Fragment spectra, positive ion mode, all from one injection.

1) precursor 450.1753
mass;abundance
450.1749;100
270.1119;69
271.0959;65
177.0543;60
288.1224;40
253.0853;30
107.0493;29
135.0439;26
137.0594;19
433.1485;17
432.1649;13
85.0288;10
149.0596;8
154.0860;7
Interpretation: Ion formula C22H28NO9+; adduct and structure open. Confidence 1.00. Retention time: 1.9 min.
Peaks:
  m/z 450.1749 precursor
  m/z 433.1485 C22H25O9+
  m/z 432.1649 C22H26NO8+
  m/z 288.1224 C16H18NO4+
  m/z 271.0959 C16H15O4+
  m/z 270.1119 C16H16NO3+
  m/z 253.0853 C16H13O3+
  m/z 154.0860 C8H12NO2+
  m/z 149.0596 C9H9O2+
  m/z 137.0594 C8H9O2+
  m/z 135.0439 C8H7O2+
  m/z 107.0493 C7H7O+
  m/z 85.0288 C4H5O2+

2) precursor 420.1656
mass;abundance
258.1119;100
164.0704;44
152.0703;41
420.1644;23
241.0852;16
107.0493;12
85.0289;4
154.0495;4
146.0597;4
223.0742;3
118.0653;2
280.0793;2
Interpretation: Likely formula C21H25NO8 ([M+H]+, ion C21H26NO8+). Confidence 0.90. Retention time: 1.9 min.
Peaks:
  m/z 420.1644 precursor
  m/z 258.1119 C15H16NO3+
  m/z 241.0852 C15H13O3+
  m/z 164.0704 C9H10NO2+
  m/z 152.0703 C8H10NO2+
  m/z 107.0493 C7H7O+
  m/z 85.0289 C4H5O2+

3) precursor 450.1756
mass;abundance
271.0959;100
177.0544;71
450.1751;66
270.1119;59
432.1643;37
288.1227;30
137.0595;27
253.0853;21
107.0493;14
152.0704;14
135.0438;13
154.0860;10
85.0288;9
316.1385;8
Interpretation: Ion formula C22H28NO9+; adduct and structure open. Confidence 1.00. Retention time: 1.9 min.
Peaks:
  m/z 450.1751 precursor
  m/z 432.1643 C22H26NO8+
  m/z 316.1385 C14H22NO7+
  m/z 288.1227 C16H18NO4+
  m/z 271.0959 C16H15O4+
  m/z 270.1119 C16H16NO3+
  m/z 253.0853 C16H13O3+
  m/z 154.0860 C8H12NO2+
  m/z 152.0704 C8H10NO2+
  m/z 137.0595 C8H9O2+
  m/z 135.0438 C8H7O2+
  m/z 107.0493 C7H7O+
  m/z 85.0288 C4H5O2+

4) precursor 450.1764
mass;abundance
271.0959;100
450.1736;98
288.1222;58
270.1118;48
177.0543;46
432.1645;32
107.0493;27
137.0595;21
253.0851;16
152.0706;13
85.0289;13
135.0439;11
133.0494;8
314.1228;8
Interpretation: Ion formula C22H28NO9+; adduct and structure open. Confidence 1.00. Retention time: 1.9 min.
Peaks:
  m/z 450.1736 precursor
  m/z 432.1645 C22H26NO8+
  m/z 314.1228 C14H20NO7+
  m/z 288.1222 C16H18NO4+
  m/z 271.0959 C16H15O4+
  m/z 270.1118 C16H16NO3+
  m/z 253.0851 C16H13O3+
  m/z 152.0706 C8H10NO2+
  m/z 137.0595 C8H9O2+
  m/z 135.0439 C8H7O2+
  m/z 133.0494 C5H9O4+
  m/z 107.0493 C7H7O+
  m/z 85.0289 C4H5O2+

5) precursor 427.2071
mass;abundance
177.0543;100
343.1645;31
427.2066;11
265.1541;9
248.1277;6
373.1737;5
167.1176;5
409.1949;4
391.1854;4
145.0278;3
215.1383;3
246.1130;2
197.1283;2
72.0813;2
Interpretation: Likely formula C20H30N2O8 ([M+H]+, ion C20H31N2O8+). Confidence 0.98. Retention time: 1.9 min.
Candidates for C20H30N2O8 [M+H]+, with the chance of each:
  0.22 COc1cc(C=CC(=O)NCCCCNCC(=O)C(O)C(O)C(O)CO)ccc1O (in silico)
  0.78 something else
Peaks:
  m/z 427.2066 precursor
  m/z 343.1645 C19H23N2O4+
  m/z 265.1541 C14H21N2O3+
  m/z 248.1277 C14H18NO3+
  m/z 167.1176 C9H15N2O+

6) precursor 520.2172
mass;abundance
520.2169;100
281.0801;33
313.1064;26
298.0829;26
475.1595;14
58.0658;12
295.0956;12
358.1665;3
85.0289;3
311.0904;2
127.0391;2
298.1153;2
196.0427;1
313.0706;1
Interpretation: Ion formula C26H34NO10+; adduct and structure open. Confidence 0.96. Retention time: 1.9 min.
Peaks:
  m/z 520.2169 precursor
  m/z 475.1595 C24H27O10+
  m/z 313.1064 C18H17O5+
  m/z 313.0706 C17H13O6+
  m/z 311.0904 C18H15O5+
  m/z 298.0829 C17H14O5+•
  m/z 295.0956 C18H15O4+
  m/z 281.0801 C17H13O4+
  m/z 127.0391 C6H7O3+
  m/z 85.0289 C4H5O2+
  m/z 58.0658 C3H8N+

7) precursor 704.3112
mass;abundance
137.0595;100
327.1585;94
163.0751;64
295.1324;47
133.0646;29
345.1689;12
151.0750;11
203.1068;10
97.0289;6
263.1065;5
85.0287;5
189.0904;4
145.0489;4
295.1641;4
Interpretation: Likely formula C32H46O16 ([M+NH4]+, ion C32H50NO16+). Class: Lignan glycosides. Confidence 0.99. Retention time: 2.0 min.
Candidates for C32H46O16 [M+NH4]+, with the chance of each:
  0.30 Secoisolariciresinol diglucoside, COc1cc(CC(COC2OC(CO)C(O)C(O)C2O)C(COC2OC(CO)C(O)C(O)C2O)Cc2ccc(O)c(OC)c2)ccc1O
  0.05 COc1cc(CC(C)(OC2OC(CO)C(O)C(O)C2O)C(C)(Cc2ccc(O)c(OC)c2)OC2OC(CO)C(O)C(O)C2O)ccc1O
  0.65 something else
Peaks:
  m/z 345.1689 C20H25O5+
  m/z 327.1585 C20H23O4+
  m/z 295.1324 C19H19O3+
  m/z 263.1065 C18H15O2+
  m/z 203.1068 C13H15O2+
  m/z 189.0904 C12H13O2+
  m/z 163.0751 C10H11O2+
  m/z 151.0750 C9H11O2+
  m/z 145.0489 C6H9O4+
  m/z 137.0595 C8H9O2+
  m/z 133.0646 C9H9O+
  m/z 97.0289 C5H5O2+
  m/z 85.0287 C4H5O2+

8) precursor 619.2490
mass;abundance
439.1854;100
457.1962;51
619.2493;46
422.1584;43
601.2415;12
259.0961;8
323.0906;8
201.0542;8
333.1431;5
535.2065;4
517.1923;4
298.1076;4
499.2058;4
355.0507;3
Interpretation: Likely formula C30H38N2O12 ([M+H]+, ion C30H39N2O12+). Confidence 0.97. Retention time: 2.0 min.
Peaks:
  m/z 619.2493 precursor
  m/z 535.2065 C29H31N2O8+
  m/z 457.1962 C24H29N2O7+
  m/z 439.1854 C24H27N2O6+
  m/z 422.1584 C24H24NO6+
  m/z 333.1431 C17H21N2O5+
  m/z 323.0906 C19H15O5+
  m/z 298.1076 C17H16NO4+
  m/z 259.0961 C15H15O4+
  m/z 201.0542 C12H9O3+

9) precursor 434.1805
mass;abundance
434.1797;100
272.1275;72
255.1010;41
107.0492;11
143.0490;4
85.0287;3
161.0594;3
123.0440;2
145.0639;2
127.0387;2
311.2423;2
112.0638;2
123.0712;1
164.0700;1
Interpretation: Ion formula C22H28NO8+; adduct and structure open. Class: Isoquinolines and derivatives. Confidence 1.00. Retention time: 2.0 min.
Peaks:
  m/z 434.1797 precursor
  m/z 272.1275 C16H18NO3+
  m/z 255.1010 C16H15O3+
  m/z 143.0490 C10H7O+
  m/z 107.0492 C7H7O+
  m/z 85.0287 C4H5O2+

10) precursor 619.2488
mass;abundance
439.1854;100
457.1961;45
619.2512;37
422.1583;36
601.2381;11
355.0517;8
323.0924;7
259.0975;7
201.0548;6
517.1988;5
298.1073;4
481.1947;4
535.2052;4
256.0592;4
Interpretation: Likely formula C30H38N2O12 ([M+H]+, ion C30H39N2O12+). Confidence 0.96. Retention time: 2.0 min.
Peaks:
  m/z 619.2512 precursor
  m/z 601.2381 C30H37N2O11+
  m/z 457.1961 C24H29N2O7+
  m/z 439.1854 C24H27N2O6+
  m/z 422.1583 C24H24NO6+
  m/z 323.0924 C7H19N2O12+
  m/z 298.1073 C17H16NO4+
  m/z 201.0548 C12H9O3+

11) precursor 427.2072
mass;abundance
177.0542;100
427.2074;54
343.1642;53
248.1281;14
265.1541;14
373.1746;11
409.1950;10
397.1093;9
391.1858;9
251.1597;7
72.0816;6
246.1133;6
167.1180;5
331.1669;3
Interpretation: Likely formula C20H30N2O8 ([M+H]+, ion C20H31N2O8+). Confidence 0.97. Retention time: 2.0 min.
Candidates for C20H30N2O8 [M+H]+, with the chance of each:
  0.22 COc1cc(C=CC(=O)NCCCCNCC(=O)C(O)C(O)C(O)CO)ccc1O (in silico)
  0.78 something else
Peaks:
  m/z 427.2074 precursor
  m/z 409.1950 C20H29N2O7+
  m/z 391.1858 C20H27N2O6+
  m/z 373.1746 C20H25N2O5+
  m/z 343.1642 C19H23N2O4+
  m/z 265.1541 C14H21N2O3+
  m/z 251.1597 C10H23N2O5+
  m/z 248.1281 C14H18NO3+
  m/z 167.1180 C9H15N2O+
  m/z 72.0816 C4H10N+

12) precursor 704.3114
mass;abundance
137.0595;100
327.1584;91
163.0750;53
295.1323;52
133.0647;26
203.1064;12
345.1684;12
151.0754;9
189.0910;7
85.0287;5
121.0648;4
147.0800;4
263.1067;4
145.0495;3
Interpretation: Likely formula C32H46O16 ([M+NH4]+, ion C32H50NO16+). Class: Lignan glycosides. Confidence 0.99. Retention time: 2.0 min.
Candidates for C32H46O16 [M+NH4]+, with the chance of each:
  0.30 Secoisolariciresinol diglucoside, COc1cc(CC(COC2OC(CO)C(O)C(O)C2O)C(COC2OC(CO)C(O)C(O)C2O)Cc2ccc(O)c(OC)c2)ccc1O
  0.05 COc1cc(CC(C)(OC2OC(CO)C(O)C(O)C2O)C(C)(Cc2ccc(O)c(OC)c2)OC2OC(CO)C(O)C(O)C2O)ccc1O
  0.65 something else
Peaks:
  m/z 345.1684 C20H25O5+
  m/z 327.1584 C20H23O4+
  m/z 295.1323 C19H19O3+
  m/z 203.1064 C13H15O2+
  m/z 189.0910 C12H13O2+
  m/z 163.0750 C10H11O2+
  m/z 151.0754 C9H11O2+
  m/z 137.0595 C8H9O2+
  m/z 133.0647 C9H9O+
  m/z 85.0287 C4H5O2+

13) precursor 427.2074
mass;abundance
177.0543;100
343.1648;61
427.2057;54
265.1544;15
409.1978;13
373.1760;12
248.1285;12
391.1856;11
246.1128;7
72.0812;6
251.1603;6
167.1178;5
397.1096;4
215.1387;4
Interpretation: Likely formula C20H30N2O8 ([M+H]+, ion C20H31N2O8+). Confidence 0.97. Retention time: 2.0 min.
Candidates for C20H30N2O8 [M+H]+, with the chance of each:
  0.22 COc1cc(C=CC(=O)NCCCCNCC(=O)C(O)C(O)C(O)CO)ccc1O (in silico)
  0.78 something else
Peaks:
  m/z 427.2057 precursor
  m/z 409.1978 C20H29N2O7+
  m/z 391.1856 C20H27N2O6+
  m/z 373.1760 C20H25N2O5+
  m/z 343.1648 C19H23N2O4+
  m/z 265.1544 C14H21N2O3+
  m/z 251.1603 C10H23N2O5+
  m/z 248.1285 C14H18NO3+
  m/z 246.1128 C14H16NO3+
  m/z 215.1387 C10H19N2O3+
  m/z 167.1178 C9H15N2O+
  m/z 72.0812 C4H10N+

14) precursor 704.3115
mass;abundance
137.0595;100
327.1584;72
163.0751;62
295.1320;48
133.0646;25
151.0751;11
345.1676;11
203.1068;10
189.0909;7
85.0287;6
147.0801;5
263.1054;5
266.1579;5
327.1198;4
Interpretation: Likely formula C32H46O16 ([M+NH4]+, ion C32H50NO16+). Class: Lignan glycosides. Confidence 0.99. Retention time: 2.0 min.
Candidates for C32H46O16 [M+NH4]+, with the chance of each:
  0.30 Secoisolariciresinol diglucoside, COc1cc(CC(COC2OC(CO)C(O)C(O)C2O)C(COC2OC(CO)C(O)C(O)C2O)Cc2ccc(O)c(OC)c2)ccc1O
  0.05 COc1cc(CC(C)(OC2OC(CO)C(O)C(O)C2O)C(C)(Cc2ccc(O)c(OC)c2)OC2OC(CO)C(O)C(O)C2O)ccc1O
  0.65 something else
Peaks:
  m/z 327.1584 C20H23O4+
  m/z 295.1320 C19H19O3+
  m/z 263.1054 C18H15O2+
  m/z 203.1068 C13H15O2+
  m/z 189.0909 C12H13O2+
  m/z 163.0751 C10H11O2+
  m/z 151.0751 C9H11O2+
  m/z 147.0801 C10H11O+
  m/z 137.0595 C8H9O2+
  m/z 133.0646 C9H9O+
  m/z 85.0287 C4H5O2+

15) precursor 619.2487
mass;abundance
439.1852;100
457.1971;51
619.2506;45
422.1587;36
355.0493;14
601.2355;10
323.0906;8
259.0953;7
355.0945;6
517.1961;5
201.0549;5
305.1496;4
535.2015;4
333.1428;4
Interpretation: Likely formula C30H38N2O12 ([M+H]+, ion C30H39N2O12+). Confidence 0.95. Retention time: 2.0 min.
Peaks:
  m/z 619.2506 precursor
  m/z 517.1961 C29H29N2O7+
  m/z 457.1971 C24H29N2O7+
  m/z 439.1852 C24H27N2O6+
  m/z 422.1587 C24H24NO6+
  m/z 323.0906 C19H15O5+
  m/z 305.1496 C16H21N2O4+
  m/z 259.0953 C15H15O4+
  m/z 201.0549 C12H9O3+

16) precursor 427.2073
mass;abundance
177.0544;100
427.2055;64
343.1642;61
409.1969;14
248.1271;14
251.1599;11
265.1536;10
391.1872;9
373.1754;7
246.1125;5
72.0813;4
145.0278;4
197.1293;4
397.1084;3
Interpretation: Likely formula C20H30N2O8 ([M+H]+, ion C20H31N2O8+). Confidence 0.97. Retention time: 2.0 min.
Candidates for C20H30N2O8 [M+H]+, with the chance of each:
  0.22 COc1cc(C=CC(=O)NCCCCNCC(=O)C(O)C(O)C(O)CO)ccc1O (in silico)
  0.78 something else
Peaks:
  m/z 427.2055 precursor
  m/z 409.1969 C20H29N2O7+
  m/z 391.1872 C20H27N2O6+
  m/z 373.1754 C20H25N2O5+
  m/z 343.1642 C19H23N2O4+
  m/z 265.1536 C14H21N2O3+
  m/z 251.1599 C10H23N2O5+
  m/z 248.1271 C14H18NO3+
  m/z 246.1125 C14H16NO3+

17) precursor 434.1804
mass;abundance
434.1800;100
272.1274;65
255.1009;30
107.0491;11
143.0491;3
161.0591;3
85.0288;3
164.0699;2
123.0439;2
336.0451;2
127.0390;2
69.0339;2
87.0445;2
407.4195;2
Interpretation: Ion formula C22H28NO8+; adduct and structure open. Class: Isoquinolines and derivatives. Confidence 1.00. Retention time: 2.0 min.
Peaks:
  m/z 434.1800 precursor
  m/z 272.1274 C16H18NO3+
  m/z 255.1009 C16H15O3+
  m/z 143.0491 C10H7O+
  m/z 107.0491 C7H7O+

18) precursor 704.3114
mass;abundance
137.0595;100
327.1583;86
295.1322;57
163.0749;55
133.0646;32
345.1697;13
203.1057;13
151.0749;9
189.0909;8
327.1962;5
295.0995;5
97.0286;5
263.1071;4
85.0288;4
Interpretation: Likely formula C32H46O16 ([M+NH4]+, ion C32H50NO16+). Class: Lignan glycosides. Confidence 0.99. Retention time: 2.0 min.
Candidates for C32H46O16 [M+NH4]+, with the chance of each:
  0.30 Secoisolariciresinol diglucoside, COc1cc(CC(COC2OC(CO)C(O)C(O)C2O)C(COC2OC(CO)C(O)C(O)C2O)Cc2ccc(O)c(OC)c2)ccc1O
  0.05 COc1cc(CC(C)(OC2OC(CO)C(O)C(O)C2O)C(C)(Cc2ccc(O)c(OC)c2)OC2OC(CO)C(O)C(O)C2O)ccc1O
  0.65 something else
Peaks:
  m/z 345.1697 C20H25O5+
  m/z 327.1962 C21H27O3+
  m/z 327.1583 C20H23O4+
  m/z 295.1322 C19H19O3+
  m/z 263.1071 C18H15O2+
  m/z 203.1057 C13H15O2+
  m/z 189.0909 C12H13O2+
  m/z 163.0749 C10H11O2+
  m/z 151.0749 C9H11O2+
  m/z 137.0595 C8H9O2+
  m/z 133.0646 C9H9O+
  m/z 97.0286 C5H5O2+

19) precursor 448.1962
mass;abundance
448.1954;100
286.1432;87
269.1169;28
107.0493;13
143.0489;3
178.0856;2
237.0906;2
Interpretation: Ion formula C23H30NO8+; adduct and structure open. Class: Isoquinolines and derivatives. Confidence 1.00. Retention time: 2.0 min.
Peaks:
  m/z 448.1954 precursor
  m/z 286.1432 C17H20NO3+
  m/z 269.1169 C17H17O3+
  m/z 107.0493 C7H7O+

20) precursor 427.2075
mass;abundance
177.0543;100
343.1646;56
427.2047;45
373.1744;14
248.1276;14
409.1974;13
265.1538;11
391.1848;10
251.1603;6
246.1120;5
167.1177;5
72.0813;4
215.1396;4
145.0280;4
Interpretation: Likely formula C20H30N2O8 ([M+H]+, ion C20H31N2O8+). Confidence 0.97. Retention time: 2.1 min.
Candidates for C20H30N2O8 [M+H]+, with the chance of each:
  0.22 COc1cc(C=CC(=O)NCCCCNCC(=O)C(O)C(O)C(O)CO)ccc1O (in silico)
  0.78 something else
Peaks:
  m/z 427.2047 precursor
  m/z 409.1974 C20H29N2O7+
  m/z 391.1848 C20H27N2O6+
  m/z 373.1744 C20H25N2O5+
  m/z 343.1646 C19H23N2O4+
  m/z 265.1538 C14H21N2O3+
  m/z 251.1603 C10H23N2O5+
  m/z 248.1276 C14H18NO3+
  m/z 246.1120 C14H16NO3+
  m/z 215.1396 C10H19N2O3+
  m/z 167.1177 C9H15N2O+
  m/z 72.0813 C4H10N+

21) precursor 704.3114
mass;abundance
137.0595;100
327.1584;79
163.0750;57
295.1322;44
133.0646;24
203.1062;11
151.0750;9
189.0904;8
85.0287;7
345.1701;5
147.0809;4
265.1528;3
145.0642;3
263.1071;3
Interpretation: Likely formula C32H46O16 ([M+NH4]+, ion C32H50NO16+). Class: Lignan glycosides. Confidence 0.99. Retention time: 2.1 min.
Candidates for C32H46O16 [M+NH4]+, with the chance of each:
  0.30 Secoisolariciresinol diglucoside, COc1cc(CC(COC2OC(CO)C(O)C(O)C2O)C(COC2OC(CO)C(O)C(O)C2O)Cc2ccc(O)c(OC)c2)ccc1O
  0.05 COc1cc(CC(C)(OC2OC(CO)C(O)C(O)C2O)C(C)(Cc2ccc(O)c(OC)c2)OC2OC(CO)C(O)C(O)C2O)ccc1O
  0.65 something else
Peaks:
  m/z 345.1701 C20H25O5+
  m/z 327.1584 C20H23O4+
  m/z 295.1322 C19H19O3+
  m/z 203.1062 C13H15O2+
  m/z 189.0904 C12H13O2+
  m/z 163.0750 C10H11O2+
  m/z 151.0750 C9H11O2+
  m/z 137.0595 C8H9O2+
  m/z 133.0646 C9H9O+
  m/z 85.0287 C4H5O2+

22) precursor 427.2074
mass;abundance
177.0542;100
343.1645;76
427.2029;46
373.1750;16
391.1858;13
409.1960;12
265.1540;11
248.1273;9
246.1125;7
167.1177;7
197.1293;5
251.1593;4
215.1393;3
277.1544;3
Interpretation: Likely formula C20H30N2O8 ([M+H]+, ion C20H31N2O8+). Confidence 0.98. Retention time: 2.1 min.
Candidates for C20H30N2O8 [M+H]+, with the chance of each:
  0.22 COc1cc(C=CC(=O)NCCCCNCC(=O)C(O)C(O)C(O)CO)ccc1O (in silico)
  0.78 something else
Peaks:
  m/z 427.2029 precursor
  m/z 409.1960 C20H29N2O7+
  m/z 391.1858 C20H27N2O6+
  m/z 373.1750 C20H25N2O5+
  m/z 343.1645 C19H23N2O4+
  m/z 265.1540 C14H21N2O3+
  m/z 248.1273 C14H18NO3+
  m/z 246.1125 C14H16NO3+
  m/z 167.1177 C9H15N2O+

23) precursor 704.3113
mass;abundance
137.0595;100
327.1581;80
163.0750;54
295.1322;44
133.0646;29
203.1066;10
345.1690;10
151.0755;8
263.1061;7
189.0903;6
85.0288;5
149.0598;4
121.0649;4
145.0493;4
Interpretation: Likely formula C32H46O16 ([M+NH4]+, ion C32H50NO16+). Class: Lignan glycosides. Confidence 0.99. Retention time: 2.1 min.
Candidates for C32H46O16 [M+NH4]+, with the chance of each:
  0.30 Secoisolariciresinol diglucoside, COc1cc(CC(COC2OC(CO)C(O)C(O)C2O)C(COC2OC(CO)C(O)C(O)C2O)Cc2ccc(O)c(OC)c2)ccc1O
  0.05 COc1cc(CC(C)(OC2OC(CO)C(O)C(O)C2O)C(C)(Cc2ccc(O)c(OC)c2)OC2OC(CO)C(O)C(O)C2O)ccc1O
  0.65 something else
Peaks:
  m/z 345.1690 C20H25O5+
  m/z 327.1581 C20H23O4+
  m/z 295.1322 C19H19O3+
  m/z 263.1061 C18H15O2+
  m/z 203.1066 C13H15O2+
  m/z 189.0903 C12H13O2+
  m/z 163.0750 C10H11O2+
  m/z 151.0755 C9H11O2+
  m/z 149.0598 C9H9O2+
  m/z 137.0595 C8H9O2+
  m/z 133.0646 C9H9O+
  m/z 85.0288 C4H5O2+

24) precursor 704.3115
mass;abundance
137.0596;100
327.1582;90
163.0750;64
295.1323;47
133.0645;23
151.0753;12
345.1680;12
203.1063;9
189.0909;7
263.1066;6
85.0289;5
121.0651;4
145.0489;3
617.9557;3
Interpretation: Likely formula C32H46O16 ([M+NH4]+, ion C32H50NO16+). Class: Lignan glycosides. Confidence 0.99. Retention time: 2.1 min.
Candidates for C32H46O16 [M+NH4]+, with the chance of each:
  0.30 Secoisolariciresinol diglucoside, COc1cc(CC(COC2OC(CO)C(O)C(O)C2O)C(COC2OC(CO)C(O)C(O)C2O)Cc2ccc(O)c(OC)c2)ccc1O
  0.05 COc1cc(CC(C)(OC2OC(CO)C(O)C(O)C2O)C(C)(Cc2ccc(O)c(OC)c2)OC2OC(CO)C(O)C(O)C2O)ccc1O
  0.65 something else
Peaks:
  m/z 327.1582 C20H23O4+
  m/z 295.1323 C19H19O3+
  m/z 263.1066 C18H15O2+
  m/z 203.1063 C13H15O2+
  m/z 189.0909 C12H13O2+
  m/z 163.0750 C10H11O2+
  m/z 151.0753 C9H11O2+
  m/z 137.0596 C8H9O2+
  m/z 133.0645 C9H9O+
  m/z 85.0289 C4H5O2+

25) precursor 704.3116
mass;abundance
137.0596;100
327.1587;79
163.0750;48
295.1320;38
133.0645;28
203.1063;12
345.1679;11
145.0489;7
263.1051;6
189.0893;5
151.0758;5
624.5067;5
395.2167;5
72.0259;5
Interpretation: Likely formula C32H46O16 ([M+NH4]+, ion C32H50NO16+). Class: Lignan glycosides. Confidence 0.99. Retention time: 2.1 min.
Candidates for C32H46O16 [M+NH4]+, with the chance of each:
  0.30 Secoisolariciresinol diglucoside, COc1cc(CC(COC2OC(CO)C(O)C(O)C2O)C(COC2OC(CO)C(O)C(O)C2O)Cc2ccc(O)c(OC)c2)ccc1O
  0.05 COc1cc(CC(C)(OC2OC(CO)C(O)C(O)C2O)C(C)(Cc2ccc(O)c(OC)c2)OC2OC(CO)C(O)C(O)C2O)ccc1O
  0.65 something else
Peaks:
  m/z 327.1587 C20H23O4+
  m/z 295.1320 C19H19O3+
  m/z 203.1063 C13H15O2+
  m/z 163.0750 C10H11O2+
  m/z 151.0758 C9H11O2+
  m/z 145.0489 C6H9O4+
  m/z 137.0596 C8H9O2+
  m/z 133.0645 C9H9O+

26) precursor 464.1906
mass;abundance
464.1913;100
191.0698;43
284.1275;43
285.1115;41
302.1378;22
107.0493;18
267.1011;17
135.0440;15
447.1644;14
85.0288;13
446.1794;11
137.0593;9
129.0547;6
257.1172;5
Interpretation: Likely formula C23H29NO9 ([M+H]+, ion C23H30NO9+). Confidence 0.96. Retention time: 2.3 min.
Peaks:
  m/z 464.1913 precursor
  m/z 447.1644 C23H27O9+
  m/z 446.1794 C23H28NO8+
  m/z 302.1378 C17H20NO4+
  m/z 285.1115 C17H17O4+
  m/z 284.1275 C17H18NO3+
  m/z 267.1011 C17H15O3+
  m/z 257.1172 C16H17O3+
  m/z 191.0698 C11H11O3+
  m/z 137.0593 C8H9O2+
  m/z 135.0440 C8H7O2+
  m/z 129.0547 C6H9O3+
  m/z 107.0493 C7H7O+
  m/z 85.0288 C4H5O2+

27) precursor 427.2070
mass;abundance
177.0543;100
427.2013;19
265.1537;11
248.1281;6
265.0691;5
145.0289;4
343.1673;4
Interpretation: Likely formula C20H30N2O8 ([M+H]+, ion C20H31N2O8+). Class: Organooxygen compounds. Confidence 0.97. Retention time: 2.3 min.
Candidates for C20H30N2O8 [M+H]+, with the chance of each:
  0.23 COc1cc(C=CC(=O)NCCCCN)ccc1OC1OC(CO)C(O)C(O)C1O (in silico)
  0.77 something else
Peaks:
  m/z 265.1537 C14H21N2O3+
  m/z 248.1281 C14H18NO3+

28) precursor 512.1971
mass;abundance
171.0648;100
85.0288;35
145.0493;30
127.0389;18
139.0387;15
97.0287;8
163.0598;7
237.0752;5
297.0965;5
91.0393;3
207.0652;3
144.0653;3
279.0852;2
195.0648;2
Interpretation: Likely formula C20H30O14 ([M+NH4]+, ion C20H34NO14+). Class: Organooxygen compounds. Confidence 0.98. Retention time: 2.4 min.
Peaks:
  m/z 237.0752 C12H13O5+
  m/z 171.0648 C8H11O4+
  m/z 163.0598 C6H11O5+
  m/z 145.0493 C6H9O4+
  m/z 139.0387 C7H7O3+
  m/z 127.0389 C6H7O3+
  m/z 97.0287 C5H5O2+
  m/z 85.0288 C4H5O2+

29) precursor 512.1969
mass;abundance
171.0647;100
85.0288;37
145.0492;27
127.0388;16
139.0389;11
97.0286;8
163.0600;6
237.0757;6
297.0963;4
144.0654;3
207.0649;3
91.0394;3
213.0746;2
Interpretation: Likely formula C20H30O14 ([M+NH4]+, ion C20H34NO14+). Class: Organooxygen compounds. Confidence 0.97. Retention time: 2.4 min.
Peaks:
  m/z 237.0757 C12H13O5+
  m/z 171.0647 C8H11O4+
  m/z 163.0600 C6H11O5+
  m/z 145.0492 C6H9O4+
  m/z 139.0389 C7H7O3+
  m/z 127.0388 C6H7O3+
  m/z 97.0286 C5H5O2+
  m/z 85.0288 C4H5O2+

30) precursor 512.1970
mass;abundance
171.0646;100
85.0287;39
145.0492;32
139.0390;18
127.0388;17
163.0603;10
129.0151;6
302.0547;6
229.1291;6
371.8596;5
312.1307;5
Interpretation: Likely formula C20H30O14 ([M+NH4]+, ion C20H34NO14+). Class: Organooxygen compounds. Confidence 0.97. Retention time: 2.4 min.
Peaks:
  m/z 171.0646 C8H11O4+
  m/z 163.0603 C6H11O5+
  m/z 145.0492 C6H9O4+
  m/z 139.0390 C7H7O3+
  m/z 127.0388 C6H7O3+
  m/z 85.0287 C4H5O2+

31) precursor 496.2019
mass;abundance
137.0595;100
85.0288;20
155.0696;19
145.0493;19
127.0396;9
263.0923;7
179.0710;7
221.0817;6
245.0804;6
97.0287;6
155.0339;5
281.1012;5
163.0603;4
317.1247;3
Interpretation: Likely formula C20H30O13 ([M+NH4]+, ion C20H34NO13+). Class: Organooxygen compounds. Confidence 1.00. Retention time: 2.4 min.
Peaks:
  m/z 245.0804 C14H13O4+
  m/z 179.0710 C10H11O3+
  m/z 163.0603 C6H11O5+
  m/z 155.0696 C8H11O3+
  m/z 155.0339 C7H7O4+
  m/z 145.0493 C6H9O4+
  m/z 137.0595 C8H9O2+
  m/z 127.0396 C6H7O3+
  m/z 97.0287 C5H5O2+
  m/z 85.0288 C4H5O2+

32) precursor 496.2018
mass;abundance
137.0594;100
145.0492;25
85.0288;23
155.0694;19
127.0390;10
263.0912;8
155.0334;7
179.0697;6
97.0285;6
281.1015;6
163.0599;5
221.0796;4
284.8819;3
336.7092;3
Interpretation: Likely formula C20H30O13 ([M+NH4]+, ion C20H34NO13+). Class: Organooxygen compounds. Confidence 0.99. Retention time: 2.4 min.
Peaks:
  m/z 263.0912 C14H15O5+
  m/z 221.0796 C12H13O4+
  m/z 179.0697 C10H11O3+
  m/z 163.0599 C6H11O5+
  m/z 155.0694 C8H11O3+
  m/z 155.0334 C7H7O4+
  m/z 145.0492 C6H9O4+
  m/z 137.0594 C8H9O2+
  m/z 127.0390 C6H7O3+
  m/z 97.0285 C5H5O2+
  m/z 85.0288 C4H5O2+

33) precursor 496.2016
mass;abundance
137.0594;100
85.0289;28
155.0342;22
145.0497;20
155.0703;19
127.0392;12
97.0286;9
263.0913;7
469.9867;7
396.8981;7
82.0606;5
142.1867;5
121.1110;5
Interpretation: Likely formula C20H30O13 ([M+NH4]+, ion C20H34NO13+). Class: Organooxygen compounds. Confidence 0.96. Retention time: 2.5 min.
Peaks:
  m/z 263.0913 C14H15O5+
  m/z 155.0703 C8H11O3+
  m/z 155.0342 C7H7O4+
  m/z 145.0497 C6H9O4+
  m/z 137.0594 C8H9O2+
  m/z 127.0392 C6H7O3+
  m/z 97.0286 C5H5O2+
  m/z 85.0289 C4H5O2+

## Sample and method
Organism: Nandina domestica
MS platform: Orbitrap Fusion
Setting: botanical garden, adult live plants
Material: stem
Dataset: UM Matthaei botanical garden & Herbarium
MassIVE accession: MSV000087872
